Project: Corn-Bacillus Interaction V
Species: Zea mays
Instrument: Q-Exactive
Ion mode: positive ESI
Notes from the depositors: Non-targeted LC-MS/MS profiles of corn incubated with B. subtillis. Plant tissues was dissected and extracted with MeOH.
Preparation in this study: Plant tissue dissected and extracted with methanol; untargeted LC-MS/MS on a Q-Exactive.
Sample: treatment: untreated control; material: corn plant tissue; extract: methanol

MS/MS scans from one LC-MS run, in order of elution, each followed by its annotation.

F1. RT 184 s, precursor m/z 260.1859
Dominant (above 60% of base peak): m/z 211.1330 [C12H19O3+ (CH7NO lost)]
Major (25-60%): m/z 193.1224 [C12H17O2+ (CH9NO2 lost)], 175.1118 [C12H15O+ (CH11NO3 lost)]
Minor (5-25%): m/z 212.1366, 157.1015 [C12H13+], 149.0965 [C10H13O+], 147.1170 [C11H15+], 133.1013 [C10H13+], 90.9767, 81.0337 [C5H5O+]
-> C13H26NO4+; most likely C13H22O4 as [M+NH4]+. No structure assigned. Estimated probability 0.98.

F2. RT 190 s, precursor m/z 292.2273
Dominant (above 60% of base peak): m/z 292.2267 [C18H30NO2+ precursor]
Minor (5-25%): m/z 275.2010 [C18H27O2+ (NH3 lost)], 222.1490 [C13H20NO2+ (C5H10 lost)], 204.1383 [C13H18NO+ (C5H12O lost)], 107.0867, 95.0856 [C7H11+], 81.0700 [C6H9+]
Trace (below 5%): m/z 133.1026, 93.0709 [C7H9+], 79.0552 [C6H7+]
-> C18H30NO2+; most likely C18H29NO2 as [M+H]+. No structure assigned. Estimated probability 0.90.

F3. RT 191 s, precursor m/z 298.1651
Dominant (above 60% of base peak): m/z 282.1700, 264.1593, 238.1440 [C13H20NO3+ (C2H4O2 lost)]
Major (25-60%): m/z 298.1646 [C15H24NO5+ precursor], 252.1593 [C14H22NO3+ (CH2O2 lost)], 250.1438 [C14H20NO3+ (CH4O2 lost)], 220.1334 [C13H18NO2+ (C2H6O3 lost)]
Minor (5-25%): m/z 239.1470, 208.1334 [C12H18NO2+ (C3H6O3 lost)], 124.0758 [C7H10NO+]
-> Ion formula C15H24NO5+; adduct and structure open. Estimated probability 0.96.

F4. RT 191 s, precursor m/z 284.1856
Dominant (above 60% of base peak): m/z 284.1853 [C15H26NO4+ precursor], 266.1751 [C15H24NO3+ (H2O lost)], 252.1594 [C14H22NO3+ (CH4O lost)]
Minor (5-25%): m/z 267.1789, 253.1625, 234.1496 [C14H20NO2+ (CH6O2 lost)], 229.0783, 206.1570, 110.0613, 81.0708 [C6H9+]
-> Ion formula C15H26NO4+; adduct and structure open. Estimated probability 1.00.

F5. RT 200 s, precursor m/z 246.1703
Dominant (above 60% of base peak): m/z 197.1174 [C11H17O3+ (CH7NO lost)], 127.1118 [C8H15O+], 124.0871, 109.1013 [C8H13+]
Major (25-60%): m/z 211.1332 [C12H19O3+ (H2O + NH3 lost)], 179.1068 [C11H15O2+ (CH9NO2 lost)], 123.1169 [C9H15+]
Minor (5-25%): m/z 173.1174 [C9H17O3+ (C3H7NO lost)], 161.0962 [C11H13O+ (CH11NO3 lost)], 137.0961 [C9H13O+]
-> C12H24NO4+; most likely C12H20O4 as [M+NH4]+. No structure assigned. Class: Keto acids and derivatives. Estimated probability 0.97.

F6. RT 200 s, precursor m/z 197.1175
Dominant (above 60% of base peak): m/z 109.1013 [C8H13+ (C3H4O3 lost)]
Major (25-60%): m/z 140.0707
Minor (5-25%): m/z 179.1069 [C11H15O2+ (H2O lost)], 178.0500, 150.0552, 133.1013 [C10H13+ (CH2O2 + H2O lost)], 127.1117 [C8H15O+ (C3H2O2 lost)], 125.0026, 113.9639, 110.1047
-> Ion formula C11H17O3+; adduct and structure open. Estimated probability 0.98.

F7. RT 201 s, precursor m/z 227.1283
Dominant (above 60% of base peak): m/z 227.1279 [C12H19O4+ precursor], 163.1118 [C11H15O+ (CH2O2 + H2O lost)], 135.1169 [C10H15+ (C2H4O4 lost)]
Major (25-60%): m/z 145.1013 [C11H13+ (CH6O4 lost)], 95.0856 [C7H11+]
Minor (5-25%): m/z 181.1223, 164.1152, 121.1012, 107.0856 [C8H11+], 93.0699
-> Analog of Piliformic-acid (CCCCCC=C(C(=O)O)C(C)C(=O)O); mass difference +12.0000, +C. That gives C12H18O4 ([M+H]+). Treat the relationship as a lead only.

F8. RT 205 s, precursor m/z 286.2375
Dominant (above 60% of base peak): m/z 286.2374 [C16H32NO3+ precursor]
Minor (5-25%): m/z 255.1130, 254.2116 [C15H28NO2+ (CH4O lost)], 184.1335 [C10H18NO2+]
Trace (below 5%): m/z 268.2315, 255.2156, 240.9108, 166.1228, 88.1123 [C5H14N+], 84.0812 [C5H10N+]
-> Ion formula C16H32NO3+; adduct and structure open. Possibly formed in the source. Estimated probability 0.93.

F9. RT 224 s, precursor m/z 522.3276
Dominant (above 60% of base peak): m/z 275.2002 [C18H27O2+], 198.0890 [C10H14O4+•], 107.0856 [C8H11+]
Major (25-60%): m/z 276.2049, 203.1277 [C10H19O4+], 187.1336 [C10H19O3+], 173.1197 [C12H15N+•], 139.0156, 125.0962 [C8H13O+], 81.0700 [C6H9+]
-> Ion formula C25H48NO10+; adduct and structure open. Estimated probability 0.93.

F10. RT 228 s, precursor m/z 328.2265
Dominant (above 60% of base peak): m/z 328.2268 [C21H30NO2+ precursor]
Major (25-60%): m/z 105.0700 [C8H9+]
Minor (5-25%): m/z 236.1687, 120.0808 [C8H10N+], 91.0553
Trace (below 5%): m/z 218.1547 [C14H20NO+], 186.1282 [C13H16N+], 123.0806 [C8H11O+], 117.0701 [C9H9+], 95.0865 [C7H11+]
-> Level 4: C21H29NO2 | [M+H]+.

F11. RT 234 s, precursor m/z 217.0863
Dominant (above 60% of base peak): m/z 189.0911 [C12H13O2+ (CO lost)]
Major (25-60%): m/z 217.0862 [C13H13O3+ precursor]
Minor (5-25%): m/z 190.0945
Trace (below 5%): m/z 174.0674, 161.0962, 133.1013, 121.1013, 107.0858, 105.0699, 95.0492
-> Ion formula C13H13O3+; adduct and structure open. Estimated probability 1.00.

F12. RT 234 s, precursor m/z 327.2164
Dominant (above 60% of base peak): m/z 291.1950 [C18H27O3+ (2 H2O lost)]
Major (25-60%): m/z 309.2055 [C18H29O4+ (H2O lost)], 273.1843 [C18H25O2+ (3 H2O lost)], 189.1121 [C9H17O4+], 163.1119 [C11H15O+], 125.0961 [C8H13O+], 123.0805 [C8H11O+], 97.1012 [C7H13+], 81.0700 [C6H9+]
Minor (5-25%): m/z 292.1978
-> C18H31O5+; most likely C18H30O5 as [M+H]+. No structure assigned. Estimated probability 0.76.

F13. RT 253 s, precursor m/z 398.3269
Dominant (above 60% of base peak): m/z 272.2217 [C15H30NO3+]
Major (25-60%): m/z 254.2113 [C15H28NO2+]
Minor (5-25%): m/z 398.3265 [C23H44NO4+ precursor], 380.3157 [C23H42NO3+ (H2O lost)], 273.2250, 255.2152
Trace (below 5%): m/z 198.1488 [C11H20NO2+], 184.1331, 166.1225, 88.1121
-> Tentative composition C23H44NO4+. Estimated probability 0.86.

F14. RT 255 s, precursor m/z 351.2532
Dominant (above 60% of base peak): m/z 259.2054 [C18H27O+ (C3H8O3 lost)]
Major (25-60%): m/z 351.2530 [C21H35O4+ precursor], 161.1326 [C12H17+], 147.1168 [C11H15+], 135.1168 [C10H15+], 133.1012 [C10H13+], 121.1012, 119.0856 [C9H11+], 107.0855 [C8H11+], 93.0699 [C7H9+]
-> Ion formula C21H35O4+; adduct and structure open. Estimated probability 1.00.

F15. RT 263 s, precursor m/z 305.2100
Dominant (above 60% of base peak): m/z 305.2101 [C19H29O3+ precursor], 273.1846
Major (25-60%): m/z 289.1799, 145.1015 [C11H13+], 119.0857 [C9H11+], 107.0855 [C8H11+], 105.0700 [C8H9+], 81.0701 [C6H9+]
Minor (5-25%): m/z 135.0804 [C9H11O+], 131.0857 [C10H11+]
-> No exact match. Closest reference: FA 18:4;O ([M+H-H2O]+ 275.2006), shifted by +30.0106 (+CH2O). That gives C19H29O3+. The scaffold is a hypothesis.

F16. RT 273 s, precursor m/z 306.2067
Dominant (above 60% of base peak): m/z 105.0700 [C8H9+]
Minor (5-25%): m/z 275.2037, 274.1801 [C17H24NO2+ (CH4O lost)], 145.1016 [C11H13+], 133.1013 [C10H13+], 122.0967 [C8H12N+], 119.0857 [C9H11+], 107.0857 [C8H11+], 106.0734, 81.0701 [C6H9+]
-> C18H28NO3+; most likely C18H27NO3 as [M+H]+. No structure assigned. Estimated probability 0.99.
Ranked candidates for C18H27NO3 [M+H]+: 10-oxo-10-(2-phenylethylamino)decanoic acid, O=C(O)CCCCCCCCC(=O)NCCc1ccccc1 (in silico) 13%; other 87%

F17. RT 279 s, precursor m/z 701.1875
Dominant (above 60% of base peak): m/z 147.0441 [C9H7O2+]
Major (25-60%): m/z 371.1127
Minor (5-25%): m/z 372.1172, 332.0848, 331.0812, 181.0495 [C9H9O4+], 148.0474, 119.0491 [C8H7O+]
Trace (below 5%): m/z 349.1748, 320.9716
-> Ion C27H31F2N6O14+; neutral C27H30F2N6O14, RDBE 15; structure open.

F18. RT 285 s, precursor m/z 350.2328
Dominant (above 60% of base peak): m/z 332.2217 [C20H30NO3+ (H2O lost)]
Major (25-60%): m/z 333.2249, 300.1951 [C19H26NO2+ (CH6O2 lost)]
Minor (5-25%): m/z 350.2330 [C20H32NO4+ precursor], 301.2041 [C19H27NO2+•], 163.1141, 148.0756 [C9H10NO+], 136.0774, 96.0807 [C6H10N+], 81.0701 [C6H9+]
-> Ion formula C20H32NO4+; adduct and structure open. Estimated probability 1.00.

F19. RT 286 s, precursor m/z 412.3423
Dominant (above 60% of base peak): m/z 286.2373 [C16H32NO3+]
Minor (5-25%): m/z 412.3424 [C24H46NO4+ precursor], 394.3315 [C24H44NO3+ (H2O lost)], 287.2407, 268.2267 [C16H30NO2+], 254.2114 [C15H28NO2+]
Trace (below 5%): m/z 255.2147, 198.1849, 184.1331 [C10H18NO2+], 88.1122
-> Tentative composition C24H46NO4+. Estimated probability 0.83.

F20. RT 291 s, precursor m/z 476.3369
Dominant (above 60% of base peak): m/z 458.3263 [C28H44NO4+ (H2O lost)], 105.0699 [C8H9+]
Major (25-60%): m/z 459.3297, 335.2579 [C21H35O3+], 320.2217 [C19H30NO3+], 306.2782 [C20H36NO+], 302.2108 [C19H28NO2+], 119.0855 [C9H11+]
Minor (5-25%): m/z 398.3056 [C26H40NO2+ (C2H6O3 lost)], 81.0700 [C6H9+]
-> Ion formula C28H46NO5+; adduct and structure open. Estimated probability 0.95.

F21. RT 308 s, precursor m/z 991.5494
Dominant (above 60% of base peak): m/z 195.0029 [C3H9NaO6P+]
Major (25-60%): m/z 507.2692
Minor (5-25%): m/z 508.2725, 313.2729 [C19H37O3+]
Trace (below 5%): m/z 314.2762, 196.0063, 176.9924, 95.0855, 85.1013, 81.0700
-> Ion formula C44H90NaO18P2+; adduct and structure open. Class: Glycerophospholipids. Estimated probability 0.91.

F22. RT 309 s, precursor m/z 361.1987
Dominant (above 60% of base peak): m/z 315.1560 [C17H24NaO4+ (C2H6O lost)]
Major (25-60%): m/z 361.1985 [C19H30NaO5+ precursor]
Minor (5-25%): m/z 343.1883 [C19H28NaO4+ (H2O lost)], 316.1598, 287.1614 [C16H24NaO3+ (C3H6O2 lost)], 223.1309 [C11H20NaO3+]
Trace (below 5%): m/z 317.1623, 201.0887, 121.1015, 109.1012
-> C19H30NaO5+; most likely C19H30O5 as [M+Na]+. No structure assigned. Estimated probability 0.96.

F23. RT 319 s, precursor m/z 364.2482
Dominant (above 60% of base peak): m/z 364.2484 [C21H34NO4+ precursor]
Major (25-60%): m/z 322.2373 [C19H32NO3+ (C2H2O lost)], 305.2098 [C19H29O3+ (C2H5NO lost)], 125.0961 [C8H13O+]
Minor (5-25%): m/z 273.1842 [C18H25O2+ (C3H9NO2 lost)], 237.1520, 208.1338 [C12H18NO2+], 138.1277 [C9H16N+], 97.1012 [C7H13+], 81.0700 [C6H9+]
-> Ion formula C21H34NO4+; adduct and structure open. Estimated probability 0.96.

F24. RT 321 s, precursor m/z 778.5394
Dominant (above 60% of base peak): m/z 184.0733 [C5H15NO4P+]
Minor (5-25%): m/z 185.0769, 124.9998 [C2H6O4P+], 86.0965 [C5H12N+]
Trace (below 5%): m/z 519.2924, 501.2302, 283.1510
-> Level 3: PC 36:6 | C44H76NO8P | [M+H]+.

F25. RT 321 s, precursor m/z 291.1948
Dominant (above 60% of base peak): m/z 135.1168 [C10H15+], 121.1012, 107.0855 [C8H11+], 93.0699 [C7H9+]
Major (25-60%): m/z 273.1845 [C18H25O2+ (H2O lost)], 149.1325 [C11H17+], 133.1012 [C10H13+], 95.0855 [C7H11+], 81.0700 [C6H9+], 79.0544 [C6H7+]
-> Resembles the [M+H-H2O]+ spectrum of FA 18:3;O (m/z 277.2162); the precursor differs by +O -H2. Ion formula C18H27O3+. Probably CH2 oxidized to a carbonyl; the site is not known. The formula is firmer than the structure.

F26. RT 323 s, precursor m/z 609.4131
Dominant (above 60% of base peak): m/z 497.4200 [C30H57O5+]
Major (25-60%): m/z 498.4235, 241.1799 [C14H25O3+], 169.0262 [C4H10O5P+], 149.1326 [C11H17+], 95.0856 [C7H11+], 83.0857 [C6H11+], 81.0701 [C6H9+]
Minor (5-25%): m/z 167.1432 [C11H19O+], 109.1012 [C8H13+]
-> C31H62O9P+; most likely C31H61O9P as [M+H]+. No structure assigned. Class: Glycerophospholipids. Estimated probability 0.90.
Ranked candidates for C31H61O9P [M+H]+: CCCCCCCCCCCCCCCC(=O)OCC(COP(=O)(O)OC)OC(=O)CCCCCCCCCCO (in silico) 16%; CCCCCCCCCCCCCCCC(=O)OC(COC(=O)CCCCCCCCCCO)COP(=O)(O)OC (in silico) 3%; other 81%

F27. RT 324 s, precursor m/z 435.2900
Dominant (above 60% of base peak): m/z 109.0648 [C7H9O+]
Minor (5-25%): m/z 435.2887 [C29H39O3+ precursor], 157.1013 [C12H13+], 155.0105, 151.0756 [C9H11O2+], 145.1013 [C11H13+], 133.1012 [C10H13+], 119.0856 [C9H11+], 109.1012 [C8H13+], 93.0699 [C7H9+]
-> Ion formula C29H39O3+; adduct and structure open. Estimated probability 0.98.

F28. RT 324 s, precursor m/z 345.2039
Dominant (above 60% of base peak): m/z 345.2038 [C19H30NaO4+ precursor]
Major (25-60%): m/z 327.1927 [C19H28NaO3+ (H2O lost)]
Minor (5-25%): m/z 328.1961
Trace (below 5%): m/z 329.1981, 299.1975, 276.1314, 275.1252, 121.1014, 95.0857, 81.0701
-> C19H30NaO4+; most likely C19H30O4 as [M+Na]+. No structure assigned. Estimated probability 0.97.

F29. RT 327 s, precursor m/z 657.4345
Dominant (above 60% of base peak): m/z 657.4336 [C37H62NaO8+ precursor]
Major (25-60%): m/z 347.2192 [C19H32NaO4+], 333.2032 [C18H30NaO4+]
Minor (5-25%): m/z 348.2226, 334.2062, 133.0859, 89.0598
Trace (below 5%): m/z 363.2151, 97.1012 [C7H13+], 85.1013 [C6H13+]
-> C37H62NaO8+; most likely C37H62O8 as [M+Na]+. No structure assigned. Estimated probability 0.94.

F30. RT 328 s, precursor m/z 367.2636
Dominant (above 60% of base peak): m/z 145.1013 [C11H13+], 133.1011 [C10H13+], 131.0855 [C10H11+], 121.1011, 119.0855 [C9H11+], 109.1012 [C8H13+], 107.0855 [C8H11+], 105.0699 [C8H9+], 95.0855 [C7H11+], 93.0700 [C7H9+]
-> Ion formula C25H35O2+; adduct and structure open. Class: Prenol lipids. Estimated probability 0.99.
Ranked candidates: CC(C=O)=CC=CC=C(C)C=CC=C(C)C=CC1C(C)=CC(O)CC1(C)C as [M+H]+ 19%; CC(C=O)=CC=CC=C(C)C=CC=C(C)C=CC1(O)C(C)(C)CCCC1(C)O as [M+H-H2O]+ 8%; other 73%

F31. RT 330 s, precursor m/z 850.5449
Dominant (above 60% of base peak): m/z 573.4878 [C37H65O4+]
Major (25-60%): m/z 574.4912
Minor (5-25%): m/z 184.0733, 121.1011, 109.1012 [C8H13+], 95.0855 [C7H11+], 93.0699 [C7H9+], 83.0856 [C6H11+], 81.0700 [C6H9+], 79.0544 [C6H7+]
-> [M+NH4]+ of PI 34:3, C43H77O13P (rule-based lipid annotation).

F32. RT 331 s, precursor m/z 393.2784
Dominant (above 60% of base peak): m/z 195.1228, 159.1169 [C12H15+], 157.1013 [C12H13+], 145.1012 [C11H13+], 133.1028, 119.0855 [C9H11+], 107.0855 [C8H11+], 105.0699 [C8H9+], 95.0855 [C7H11+], 93.0699 [C7H9+]
-> C27H37O2+; most likely C27H36O2 as [M+H]+. No structure assigned. Class: Prenol lipids. Estimated probability 0.74.
Ranked candidates for C27H36O2 [M+H]+: 3-hydroxy-10'-apo-alpha-carotenal, CC(C=CC=O)=CC=CC=C(C)C=CC=C(C)C=CC1C(C)=CC(O)CC1(C)C 37%; other 63%

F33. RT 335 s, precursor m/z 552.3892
Dominant (above 60% of base peak): m/z 291.2315 [C19H31O2+], 135.1168 [C10H15+], 121.1012, 107.0855 [C8H11+], 93.0699 [C7H9+]
Major (25-60%): m/z 149.1326 [C11H17+], 133.1012 [C10H13+], 119.0857 [C9H11+], 95.0856 [C7H11+], 81.0701 [C6H9+]
-> Ion formula C31H54NO7+; adduct and structure open. Estimated probability 0.94.

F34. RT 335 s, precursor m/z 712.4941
Dominant (above 60% of base peak): m/z 599.5026, 597.4877, 95.0855 [C7H11+], 81.0700 [C6H9+]
Major (25-60%): m/z 598.4911, 121.1012, 109.1012 [C8H13+], 107.0856 [C8H11+], 105.0699 [C8H9+], 93.0699 [C7H9+]
-> Ion formula C39H71NO8P+; adduct and structure open. Estimated probability 0.93.

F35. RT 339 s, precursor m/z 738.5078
Dominant (above 60% of base peak): m/z 597.4879 [C39H65O4+], 306.2784 [C20H36NO+]
Major (25-60%): m/z 599.5020 [C39H67O4+], 598.4913, 337.2733 [C21H37O3+], 304.2628 [C20H34NO+], 95.0856 [C7H11+], 81.0700 [C6H9+]
Minor (5-25%): m/z 109.1013 [C8H13+], 93.0699 [C7H9+]
-> PE 36:5, C41H72NO8P, [M+H]+; phosphatidylethanolamine by its class-specific fragments. Sum composition; the individual chains are not resolved.

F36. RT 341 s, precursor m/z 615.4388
Dominant (above 60% of base peak): m/z 157.1014 [C12H13+], 145.1013 [C11H13+], 133.1012 [C10H13+], 121.1012, 119.0856 [C9H11+], 109.1012 [C8H13+], 107.0855 [C8H11+], 105.0700 [C8H9+], 93.0699 [C7H9+], 75.0443 [C3H7O2+]
-> Ion formula C41H59O4+; adduct and structure open. Class: Prenol lipids. Estimated probability 0.93.

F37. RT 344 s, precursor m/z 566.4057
Dominant (above 60% of base peak): m/z 291.2314 [C19H31O2+], 135.1167 [C10H15+], 121.1011, 119.0855 [C9H11+], 107.0855 [C8H11+], 95.0855 [C7H11+], 93.0699 [C7H9+]
Major (25-60%): m/z 149.1325 [C11H17+], 133.1011 [C10H13+], 81.0700 [C6H9+]
-> C32H56NO7+; most likely C32H52O7 as [M+NH4]+. No structure assigned. Class: Fatty Acyls. Estimated probability 0.96.

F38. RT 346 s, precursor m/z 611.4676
Dominant (above 60% of base peak): m/z 611.4679 [C39H63O5+ precursor], 259.2053 [C18H27O+], 159.1168 [C12H15+], 147.1168 [C11H15+], 133.1011 [C10H13+], 121.1011, 119.0855 [C9H11+], 95.0855 [C7H11+], 93.0699 [C7H9+], 81.0700 [C6H9+]
-> Ion formula C39H63O5+; adduct and structure open. Estimated probability 0.99.

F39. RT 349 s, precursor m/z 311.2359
Dominant (above 60% of base peak): m/z 121.1012, 95.0855 [C7H11+], 93.0699 [C7H9+]
Major (25-60%): m/z 159.1168 [C12H15+], 119.0856 [C9H11+], 109.1012 [C8H13+], 107.0855 [C8H11+], 105.0699 [C8H9+], 95.0492 [C6H7O+], 81.0701 [C6H9+]
-> Ion formula C22H31O+; adduct and structure open. Estimated probability 0.99.
Ranked candidates: Desogestrel, C#CC1(O)CCC2C3CCC4=CCCCC4C3C(=C)CC21CC as [M+H]+ 7%; CC(C=CC=C(C)C1=CC2=C(C)CCCC2(C)CCC1)=CC=O as [M+H]+ 7%; CC(C=CC=C(C)C1=CC2=C(CCC1)CCCC2(C)C)=CC=O as [M+H]+ 6%; CC12Cc3cocc3CC1CCC1C2CCC2(C)C1CCC2(C)O as [M+H-H2O]+ 4%; other 76%

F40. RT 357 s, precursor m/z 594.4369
Dominant (above 60% of base peak): m/z 253.1797 [C15H25O3+]
Major (25-60%): m/z 189.1273 [C13H17O+], 171.1168 [C13H15+], 147.1169 [C11H15+], 105.0700 [C8H9+], 97.0648 [C6H9O+], 95.0857 [C7H11+], 93.0700 [C7H9+], 81.0701 [C6H9+], 79.0545 [C6H7+]
-> Tentative composition C34H60NO7+. Estimated probability 0.59.

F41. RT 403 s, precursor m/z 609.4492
Dominant (above 60% of base peak): m/z 609.4493 [C37H62NaO5+ precursor]
Minor (5-25%): m/z 329.2087 [C19H30NaO3+]
Trace (below 5%): m/z 330.2116, 316.1231, 315.1369, 310.3099, 282.2782, 269.1324
-> Ion formula C37H62NaO5+; adduct and structure open. This ion alone may not settle the call. Estimated probability 0.92.
